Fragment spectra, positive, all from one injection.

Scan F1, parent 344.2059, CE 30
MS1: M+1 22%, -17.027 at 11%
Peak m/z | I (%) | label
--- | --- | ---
69.034 | 15 | C4H5O+
87.044 | 15 | C4H7O2+
88.076 | 24 | 
89.061 | 100 | C4H9O2+
101.059 | 18 | C5H9O2+
111.045 | 21 | 
123.080 | 17 | C8H11O+
129.054 | 19 | 
133.087 | 51 | C6H13O3+
135.080 | 57 | C9H11O+
165.077 | 15 | C6H13O5+
169.087 | 51 | C9H13O3+
Interpretation: The ion is C17H30NO6+. Estimated probability 0.97. RT 9.4 min.

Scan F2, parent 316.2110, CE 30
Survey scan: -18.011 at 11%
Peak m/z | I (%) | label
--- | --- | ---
57.071 | 94 | C4H9+
58.066 | 34 | C3H8N+
59.032 | 24 | 
61.011 | 32 | 
71.086 | 87 | C5H11+
77.006 | 23 | 
85.102 | 64 | C6H13+
88.076 | 100 | C4H10NO+
91.058 | 29 | 
109.101 | 28 | C8H13+
113.060 | 29 | C6H9O2+
117.074 | 27 | 
123.080 | 33 | C8H11O+
137.096 | 25 | C9H13O+
155.108 | 35 | C9H15O2+
190.222 | 22 | 
221.155 | 29 | C14H21O2+ (C2H9NO3 lost)
263.162 | 69 | 
Interpretation: The ion is C16H30NO5+. Estimated probability 0.95. RT 11.1 min.

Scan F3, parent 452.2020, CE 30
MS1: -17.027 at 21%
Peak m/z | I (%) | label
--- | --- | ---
57.035 | 28 | C3H5O+
70.066 | 5 | C4H8N+
75.045 | 39 | C3H7O2+
93.055 | 100 | C3H9O3+
101.060 | 5 | C5H9O2+
116.071 | 27 | C5H10NO2+
117.074 | 7 | 
123.080 | 4 | C8H11O+
132.044 | 34 | C8H6NO+
150.055 | 12 | C8H8NO2+
225.103 | 5 | C14H13N2O+
269.091 | 15 | 
417.166 | 10 | C21H25N2O7+ (H2O + NH3 lost)
423.244 | 5 | 
Interpretation: Likely formula C21H26N2O8 ([M+NH4]+, ion C21H30N3O8+). Estimated probability 0.92. RT 10.2 min.
Structure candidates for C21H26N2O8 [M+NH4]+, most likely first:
O=C(Nc1ccc(Cc2ccc(NC(=O)OCC(O)CO)cc2)cc1)OCC(O)CO (in silico), p=0.21
O=C(Nc1ccc(Cc2ccc(NC(=O)OC(CO)CO)cc2)cc1)OC(CO)CO, p=0.06
none of these, p=0.73

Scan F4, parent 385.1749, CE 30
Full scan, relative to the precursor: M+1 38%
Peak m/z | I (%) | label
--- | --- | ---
120.081 | 4 | C8H10N+
146.096 | 50 | 
192.102 | 100 | C11H14NO2+
193.106 | 7 | 
293.165 | 4 | C19H21N2O+ (C2H4O4 lost)
339.171 | 34 | C20H23N2O3+ (CH2O2 lost)
340.175 | 5 | 
Interpretation: Likely formula C21H24N2O5 ([M+H]+, ion C21H25N2O5+). Likely class: Carboxylic acids and derivatives. Estimated probability 1.00. RT 9.9 min.
Structure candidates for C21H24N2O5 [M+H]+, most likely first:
CC(NC(Cc1ccccc1)C(=O)O)C(=O)NC(Cc1ccccc1)C(=O)O (in silico), p=0.16
CC(NC(Cc1ccccc1)C(=O)NC(Cc1ccccc1)C(=O)O)C(=O)O (in silico), p=0.03
none of these, p=0.81

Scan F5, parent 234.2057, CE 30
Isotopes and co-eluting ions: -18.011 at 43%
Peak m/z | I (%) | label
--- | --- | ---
56.050 | 2 | C3H6N+
57.071 | 4 | C4H9+
58.066 | 4 | C3H8N+
71.086 | 2 | C5H11+
74.061 | 5 | C3H8NO+
86.097 | 7 | C5H12N+
104.072 | 10 | C4H10NO2+
122.081 | 5 | C4H12NO3+
125.097 | 2 | C8H13O+
153.092 | 2 | 
171.101 | 2 | 
179.106 | 3 | 
186.187 | 19 | C11H24NO+ (CH4O2 lost)
199.096 | 4 | 
216.196 | 2 | C12H26NO2+ (H2O lost)
217.106 | 3 | 
227.125 | 1 | 
234.208 | 100 | C12H28NO3+ (precursor)
Interpretation: The ion is C12H28NO3+. Estimated probability 1.00. RT 10.1 min.
Structure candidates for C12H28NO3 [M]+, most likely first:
CCCCCCCC[N+](CO)(CO)CCO (in silico), p=0.06
CCCCCCCC[N+](O)(CCO)CCO (in silico), p=0.05
none of these, p=0.89

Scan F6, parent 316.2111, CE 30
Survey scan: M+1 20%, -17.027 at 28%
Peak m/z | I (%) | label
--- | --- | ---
57.071 | 100 | C4H9+
61.012 | 43 | 
71.086 | 67 | C5H11+
77.043 | 35 | 
84.010 | 29 | 
85.102 | 49 | C6H13+
97.065 | 34 | C6H9O+
111.044 | 33 | C6H7O2+
117.074 | 29 | 
123.082 | 32 | C8H11O+
125.097 | 30 | C8H13O+
137.096 | 54 | C9H13O+
235.169 | 33 | C15H23O2+ (CH7NO3 lost)
245.153 | 45 | 
253.179 | 31 | 
263.166 | 45 | 
272.955 | 29 | 
281.177 | 40 | 
Interpretation: The ion is C16H30NO5+. Estimated probability 0.92. RT 10.7 min.

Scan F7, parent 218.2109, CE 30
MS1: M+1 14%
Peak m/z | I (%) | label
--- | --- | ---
57.070 | 1 | C4H9+
88.076 | 2 | 
106.087 | 2 | 
130.033 | 1 | 
137.109 | 1 | 
141.001 | 1 | 
155.106 | 1 | 
183.103 | 1 | 
200.201 | 3 | C12H26NO+ (H2O lost)
201.112 | 1 | 
218.212 | 100 | C12H28NO2+ (precursor)
Interpretation: The ion is C12H28NO2+. Estimated probability 1.00. RT 9.5 min.

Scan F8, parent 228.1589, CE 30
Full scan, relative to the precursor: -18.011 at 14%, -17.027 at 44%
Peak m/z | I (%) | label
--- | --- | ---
81.071 | 26 | C6H9+
83.086 | 18 | C6H11+
88.076 | 18 | 
95.086 | 27 | C7H11+
97.065 | 14 | C6H9O+
105.034 | 15 | C7H5O+
109.066 | 26 | C7H9O+
113.060 | 20 | C6H9O2+
121.101 | 27 | C9H13+
123.118 | 28 | C9H15+
135.080 | 15 | C9H11O+ (C3H11NO2 lost)
147.118 | 100 | C11H15+ (CH7NO3 lost)
149.097 | 13 | C10H13O+ (C2H9NO2 lost)
165.127 | 58 | 
175.112 | 30 | C12H15O+ (2 H2O + NH3 lost)
193.123 | 66 | C12H17O2+ (H2O + NH3 lost)
198.092 | 69 | 
211.131 | 21 | 
Interpretation: Likely formula C12H18O3 ([M+NH4]+, ion C12H22NO3+). Estimated probability 0.96. RT 9.4 min.

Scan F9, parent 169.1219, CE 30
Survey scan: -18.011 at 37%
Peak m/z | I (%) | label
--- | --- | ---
67.055 | 36 | C5H7+
69.071 | 24 | C5H9+
71.050 | 14 | C4H7O+ (C6H10O lost)
81.071 | 100 | C6H9+ (C4H8O2 lost)
85.029 | 12 | C4H5O2+ (C6H12 lost)
92.050 | 22 | 
93.058 | 17 | 
95.086 | 21 | C7H11+ (C3H6O2 lost)
99.044 | 26 | C5H7O2+ (C5H10 lost)
107.086 | 24 | C8H11+ (C2H6O2 lost)
108.960 | 34 | 
109.101 | 86 | C8H13+ (C2H4O2 lost)
111.044 | 12 | C6H7O2+ (C4H10 lost)
123.117 | 78 | C9H15+ (CH2O2 lost)
126.127 | 41 | 
133.101 | 21 | C10H13+ (2 H2O lost)
151.112 | 29 | C10H15O+ (H2O lost)
169.122 | 67 | C10H17O2+ (precursor)
Interpretation: The ion is C10H17O2+. Estimated probability 1.00. RT 12.4 min.

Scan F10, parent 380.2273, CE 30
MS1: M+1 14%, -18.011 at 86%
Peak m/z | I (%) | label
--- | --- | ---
57.070 | 65 | C4H9+
58.066 | 92 | 
59.050 | 51 | C3H7O+
71.050 | 34 | C4H7O+
95.086 | 47 | C7H11+
97.065 | 99 | C6H9O+
99.044 | 100 | C5H7O2+
101.060 | 67 | C5H9O2+
111.081 | 47 | C7H11O+
113.060 | 68 | C6H9O2+
123.080 | 41 | C8H11O+
140.144 | 46 | 
145.187 | 30 | 
340.824 | 38 | 
354.837 | 70 | 
Interpretation: The ion is C17H34NO8+. Estimated probability 0.95. RT 11.7 min.

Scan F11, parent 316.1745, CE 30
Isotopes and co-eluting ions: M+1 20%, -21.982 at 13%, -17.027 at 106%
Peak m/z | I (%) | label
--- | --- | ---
57.071 | 22 | C4H9+
69.034 | 39 | C4H5O+
71.086 | 19 | C5H11+
75.027 | 9 | 
77.006 | 9 | 
83.050 | 11 | C5H7O+
85.029 | 14 | C4H5O2+
87.045 | 12 | C4H7O2+
107.086 | 12 | C8H11+
109.066 | 12 | C7H9O+
111.044 | 31 | C6H7O2+
113.060 | 12 | C6H9O2+
129.055 | 60 | C6H9O3+
135.080 | 100 | C9H11O+
147.065 | 25 | C6H11O4+
165.077 | 24 | C6H13O5+
193.124 | 16 | C12H17O2+
281.137 | 10 | 
Interpretation: Likely formula C15H22O6 ([M+NH4]+, ion C15H26NO6+). Estimated probability 0.94. RT 9.4 min.

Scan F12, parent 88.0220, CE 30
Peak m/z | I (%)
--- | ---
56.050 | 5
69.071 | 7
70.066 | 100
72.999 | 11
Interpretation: No confident match or formula. RT 11.7 min.

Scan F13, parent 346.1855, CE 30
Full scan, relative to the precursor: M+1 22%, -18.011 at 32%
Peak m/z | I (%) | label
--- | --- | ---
70.066 | 85 | 
88.076 | 74 | 
97.065 | 50 | C6H9O+
103.039 | 34 | C4H7O3+
109.065 | 30 | C7H9O+
111.044 | 40 | C6H7O2+
121.101 | 36 | C9H13+
123.082 | 27 | C8H11O+
125.059 | 34 | C7H9O2+
139.111 | 27 | C9H15O+
165.093 | 38 | 
167.107 | 100 | C10H15O2+
169.087 | 68 | C9H13O3+
185.081 | 31 | C9H13O4+
199.109 | 53 | 
233.117 | 51 | 
277.121 | 44 | 
293.141 | 36 | 
Interpretation: The ion is C16H28NO7+. Estimated probability 0.94. RT 8.1 min.

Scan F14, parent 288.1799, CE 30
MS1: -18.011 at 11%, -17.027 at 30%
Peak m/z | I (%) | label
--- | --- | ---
57.071 | 10 | C4H9+
95.050 | 10 | C6H7O+
98.985 | 18 | 
101.097 | 5 | C6H13O+
107.049 | 22 | C7H7O+
111.044 | 6 | C6H7O2+
113.060 | 8 | C6H9O2+
119.086 | 100 | C9H11+
123.080 | 5 | C8H11O+
125.097 | 6 | C8H13O+
135.080 | 35 | C9H11O+
143.010 | 16 | 
165.091 | 6 | 
169.087 | 6 | C9H13O3+
183.103 | 6 | C10H15O3+
189.127 | 4 | 
217.121 | 5 | 
253.145 | 9 | C14H21O4+ (H2O + NH3 lost)
Interpretation: The ion is C14H26NO5+. Estimated probability 0.96. RT 8.7 min.

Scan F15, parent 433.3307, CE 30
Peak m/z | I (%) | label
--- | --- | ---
57.071 | 47 | C4H9+
71.086 | 100 | C5H11+
72.090 | 6 | 
85.102 | 69 | C6H13+
88.076 | 5 | 
89.060 | 13 | 
97.065 | 10 | C6H9O+
99.044 | 5 | C5H7O2+
101.060 | 5 | C5H9O2+
111.081 | 5 | C7H11O+
113.060 | 6 | C6H9O2+
133.085 | 4 | 
149.023 | 71 | C8H5O3+
169.087 | 4 | C9H13O3+
193.050 | 4 | C10H9O4+
231.930 | 4 | 
319.658 | 4 | 
Interpretation: The ion is C27H45O4+. Estimated probability 1.00. RT 12.4 min.

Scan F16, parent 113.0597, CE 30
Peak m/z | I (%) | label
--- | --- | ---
55.019 | 29 | C3H3O+ (C3H6O lost)
57.035 | 14 | C3H5O+ (C3H4O lost)
67.055 | 100 | C5H7+ (CH2O2 lost)
68.050 | 18 | 
69.071 | 23 | C5H9+ (CO2 lost)
70.030 | 28 | 
72.938 | 23 | 
82.030 | 51 | 
95.049 | 26 | C6H7O+ (H2O lost)
96.081 | 27 | 
113.060 | 96 | C6H9O2+ (precursor)
Interpretation: Likely formula C6H8O2 ([M+H]+, ion C6H9O2+). Estimated probability 0.90. RT 9.8 min.
Structure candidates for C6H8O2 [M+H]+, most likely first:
2-Cyclopentenecarboxylic acid, O=C(O)C1C=CCC1, p=0.05
prop-2-enyl prop-2-enoate, C=CCOC(=O)C=C, p=0.04
5-Methylfurfuryl alcohol, Cc1ccc(CO)o1, p=0.03
none of these, p=0.88

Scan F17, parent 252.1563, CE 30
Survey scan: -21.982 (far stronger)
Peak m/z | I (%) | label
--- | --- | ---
57.071 | 5 | C4H9+
58.066 | 8 | 
98.984 | 33 | 
107.087 | 7 | 
109.101 | 7 | C8H13+
111.081 | 5 | C7H11O+
123.080 | 12 | C8H11O+
133.101 | 6 | C10H13+
147.118 | 5 | C11H15+
193.124 | 7 | C12H17O2+ (H6NNaO lost)
197.117 | 7 | C11H17O3+ (CH6NNa lost)
235.098 | 10 | 
252.157 | 100 | C12H23NNaO3+ (precursor)
Interpretation: The ion is C12H23NNaO3+. Another ion of the same compound would help confirm this. Estimated probability 0.95. RT 11.9 min.

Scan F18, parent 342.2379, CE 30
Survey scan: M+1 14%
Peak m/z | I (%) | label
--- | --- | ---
70.066 | 27 | C4H8N+
86.097 | 11 | C5H12N+
183.149 | 8 | C10H19N2O+
211.145 | 6 | C11H19N2O2+
229.154 | 100 | 
230.158 | 6 | 
Interpretation: [M+H]+ of diprotin A (C17H31N3O4); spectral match. CCC(C)C(N)C(=O)N1CCCC1C(=O)NC(C(=O)O)C(C)CC Isomers are not excluded. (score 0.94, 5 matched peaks). RT 8.3 min.

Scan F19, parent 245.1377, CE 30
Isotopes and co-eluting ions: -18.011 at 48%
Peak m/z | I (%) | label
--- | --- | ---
55.055 | 7 | C4H7+
57.035 | 10 | C3H5O+
67.055 | 10 | C5H7+
69.034 | 6 | C4H5O+
70.977 | 9 | 
81.071 | 6 | C6H9+
83.086 | 19 | C6H11+
97.102 | 43 | C7H13+
107.086 | 15 | C8H11+
109.101 | 8 | C8H13+
125.097 | 100 | C8H13O+
135.080 | 7 | C9H11O+
153.092 | 10 | C9H13O2+ (C3H8O3 lost)
169.085 | 6 | 
171.102 | 22 | C9H15O3+ (C3H6O2 lost)
189.112 | 57 | C9H17O4+ (C3H4O lost)
227.127 | 32 | 
245.138 | 46 | C12H21O5+ (precursor)
Interpretation: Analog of Diethyl 2-methyl-3-oxosuccinate (CCOC(=O)C(=O)C(C)C(=O)OCC); mass difference +42.0470, +C3H6. So [M+H]+ of C12H20O5. The formula is firmer than the structure. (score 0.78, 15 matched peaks). RT 9.5 min.

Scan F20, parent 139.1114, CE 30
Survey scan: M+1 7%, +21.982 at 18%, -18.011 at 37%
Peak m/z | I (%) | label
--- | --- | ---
69.071 | 82 | C5H9+ (C4H6O lost)
93.071 | 100 | C7H9+ (C2H6O lost)
116.973 | 49 | 
121.101 | 75 | C9H13+ (H2O lost)
Interpretation: The ion is C9H15O+. Estimated probability 0.99. RT 12.2 min.

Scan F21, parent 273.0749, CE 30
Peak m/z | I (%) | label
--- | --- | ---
69.071 | 4 | 
95.086 | 7 | 
111.044 | 5 | C6H7O2+
121.029 | 6 | C7H5O2+
165.018 | 6 | C8H5O4+
241.051 | 49 | C14H9O4+ (CH4O lost)
259.060 | 100 | C14H11O5+ (CH2 lost)
260.064 | 6 | 
273.075 | 31 | C15H13O5+ (precursor)
Interpretation: Likely formula C15H12O5 ([M+H]+, ion C15H13O5+). Estimated probability 0.97. RT 12.5 min.
Structure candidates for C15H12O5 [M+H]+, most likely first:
methyl 2-hydroxy-5-(2-hydroxybenzoyl)benzoate, COC(=O)c1cc(C(=O)c2ccccc2O)ccc1O, p=0.18
none of these, p=0.82

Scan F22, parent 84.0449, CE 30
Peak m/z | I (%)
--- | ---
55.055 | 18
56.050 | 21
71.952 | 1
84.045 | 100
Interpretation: Not annotated. RT 12.1 min.

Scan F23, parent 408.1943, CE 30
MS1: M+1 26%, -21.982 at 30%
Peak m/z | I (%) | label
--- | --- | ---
70.066 | 79 | 
97.065 | 5 | C6H9O+
104.053 | 28 | C4H10NS+
115.076 | 5 | C6H11O2+
120.081 | 10 | C8H10N+
153.103 | 89 | C8H13N2O+
180.101 | 40 | 
201.106 | 100 | C9H17N2OS+
202.108 | 6 | 
229.101 | 21 | 
233.060 | 9 | C8H13N2O4S+
311.143 | 12 | C15H23N2O3S+ (C5H7NO lost)
Interpretation: Likely formula C20H29N3O4S ([M+H]+, ion C20H30N3O4S+). Estimated probability 1.00. RT 9.4 min.
Structure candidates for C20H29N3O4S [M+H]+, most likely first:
COC(=O)C(Cc1ccccc1)NC(=O)C(CCSC)NC(=O)C1CCCN1 (in silico), p=0.22
none of these, p=0.78

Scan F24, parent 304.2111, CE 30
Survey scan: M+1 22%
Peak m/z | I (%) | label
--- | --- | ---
59.050 | 33 | C3H7O+
65.881 | 31 | 
97.065 | 34 | C6H9O+
99.045 | 33 | C5H7O2+
111.118 | 100 | C8H15+
113.060 | 48 | C6H9O2+
115.075 | 30 | C6H11O2+
121.101 | 31 | C9H13+
127.076 | 44 | C7H11O2+
167.107 | 44 | C10H15O2+
Interpretation: Best ion formula, uncertain: C15H30NO5+. Estimated probability 0.51. RT 10.6 min.

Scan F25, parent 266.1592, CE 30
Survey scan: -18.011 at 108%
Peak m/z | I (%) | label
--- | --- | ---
59.050 | 36 | C3H7O+
62.033 | 38 | 
81.071 | 76 | C6H9+
83.086 | 73 | C6H11+
95.086 | 70 | C7H11+
97.103 | 46 | 
100.863 | 30 | 
101.060 | 65 | C5H9O2+
109.101 | 40 | C8H13+
111.081 | 65 | C7H11O+
120.081 | 35 | 
123.109 | 29 | 
157.087 | 100 | C8H13O3+
175.098 | 64 | 
200.815 | 31 | 
202.084 | 29 | 
213.115 | 93 | 
231.125 | 86 | 
Interpretation: The ion is C11H24NO6+. Estimated probability 1.00. RT 8.1 min.

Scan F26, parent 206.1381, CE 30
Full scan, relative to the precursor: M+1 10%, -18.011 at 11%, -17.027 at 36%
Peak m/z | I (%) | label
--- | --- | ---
70.958 | 9 | 
93.038 | 7 | 
97.102 | 20 | C7H13+
116.053 | 22 | 
125.096 | 52 | C8H13O+ (CH7NO3 lost)
127.955 | 13 | 
128.951 | 17 | 
143.106 | 10 | 
145.967 | 29 | 
146.960 | 6 | 
153.090 | 5 | 
159.947 | 14 | 
163.978 | 10 | 
171.102 | 48 | C9H15O3+ (H2O + NH3 lost)
177.957 | 36 | 
189.112 | 100 | C9H17O4+ (NH3 lost)
190.115 | 6 | 
191.973 | 31 | 
Interpretation: Likely formula C9H16O4 ([M+NH4]+, ion C9H20NO4+). Estimated probability 0.97. RT 9.9 min.
Structure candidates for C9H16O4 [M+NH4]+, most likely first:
Azelaic acid, O=C(O)CCCCCCCC(=O)O, p=0.15
none of these, p=0.85

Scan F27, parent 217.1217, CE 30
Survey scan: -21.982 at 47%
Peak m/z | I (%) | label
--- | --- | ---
57.071 | 6 | C4H9+
69.071 | 7 | C5H9+
97.102 | 9 | C7H13+
111.044 | 9 | C6H7O2+
119.050 | 6 | C8H7O+ (C6H10O lost)
125.096 | 12 | C8H13O+ (C6H4O lost)
130.032 | 11 | 
133.065 | 9 | C9H9O+ (C5H8O lost)
147.080 | 17 | C10H11O+ (C4H6O lost)
155.071 | 8 | 
161.097 | 7 | C11H13O+ (C3H4O lost)
171.149 | 11 | 
173.081 | 11 | 
175.111 | 100 | C12H15O+ (C2H2O lost)
189.127 | 9 | 
198.185 | 7 | 
202.964 | 5 | 
217.124 | 14 | C14H17O2+ (precursor)
Interpretation: The ion is C14H17O2+. Estimated probability 0.98. RT 12.2 min.

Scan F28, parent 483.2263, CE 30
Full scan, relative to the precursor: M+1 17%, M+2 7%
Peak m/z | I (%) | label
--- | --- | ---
86.097 | 68 | C5H12N+
120.081 | 71 | C8H10N+
205.064 | 6 | C7H13N2O3S+
206.048 | 4 | C7H12NO4S+
217.100 | 8 | 
223.076 | 8 | 
233.164 | 100 | 
234.167 | 4 | 
261.161 | 13 | C15H21N2O2+
Interpretation: The ion is C22H35N4O6S+. Estimated probability 0.99. RT 7.7 min.

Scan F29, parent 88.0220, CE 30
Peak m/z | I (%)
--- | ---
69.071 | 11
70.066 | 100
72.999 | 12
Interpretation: Not annotated. RT 8.4 min.

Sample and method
Species: Homo sapiens
Acquired on: Agilent 6545 QTOF
Sample metadata: material: breast cancer cells; genotype: control (empty vector); strain: MDA-MB-231; extract: 80% methanol; chromatography: Reversed phase; Agilent InfityLab Poroshell 120 SB-C18 (100 x 2.1mm, 2.7um)
Title: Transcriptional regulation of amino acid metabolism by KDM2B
